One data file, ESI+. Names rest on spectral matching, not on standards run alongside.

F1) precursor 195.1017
195.1013 [1.00] (C11H15O3+ (precursor)), 153.0910 [0.41] (C9H13O2+ (loss of C2H2O)), 135.0806 [0.38], 152.0832 [0.30] (C9H12O2+•), 149.0961 [0.21], 107.0859 [0.21] (C8H11+ (loss of C3H4O3)), 177.0909 [0.15] (C11H13O2+ (loss of H2O)), 121.1014 [0.13], 139.0754 [0.12] (C8H11O2+ (loss of C3H4O)), 111.0808 [0.11] (C7H11O+ (loss of C4H4O2))
The ion is C11H15O3+. tR 4.8 min.

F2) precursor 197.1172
179.1066 [1.00] (C11H15O2+ (loss of H2O)), 197.1172 [0.89] (C11H17O3+ (precursor)), 135.1169 [0.49], 133.1013 [0.42], 107.0859 [0.38] (C8H11+ (loss of C3H6O3)), 161.0960 [0.36] (C11H13O+ (loss of 2 H2O)), 137.0961 [0.23], 109.1015 [0.18] (C8H13+ (loss of C3H4O3)), 93.0704 [0.17] (C7H9+), 151.1117 [0.16] (C10H15O+ (loss of CH2O2))
[M+H]+, C11H16O3, CC1(C)CC(O)CC2(C)OC(=O)C=C12, Loliolide [level 2]. Belongs to Organoheterocyclic compounds > Benzofurans. tR 4.8 min.

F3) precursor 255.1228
111.0444 [1.00] (C6H7O2+), 123.0807 [0.70], 167.1066 [0.52] (C10H15O2+ (loss of C3H4O3)), 191.1066 [0.49] (C12H15O2+ (loss of CH2O2 + H2O)), 149.0961 [0.45], 177.0910 [0.44] (C11H13O2+ (loss of C2H6O3)), 219.1017 [0.41] (C13H15O3+ (loss of 2 H2O)), 115.0757 [0.41] (C6H11O2+), 237.1120 [0.40] (C13H17O4+ (loss of H2O)), 195.1016 [0.39] (C11H15O3+ (loss of C2H4O2))
The ion is C13H19O5+. tR 4.8 min.

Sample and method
Source given for the study: environmental samples
MS platform: Q Exactive
Extract: PPL solid-phase extraction
Material: seawater dissolved organic matter
Method: positive mode
Study: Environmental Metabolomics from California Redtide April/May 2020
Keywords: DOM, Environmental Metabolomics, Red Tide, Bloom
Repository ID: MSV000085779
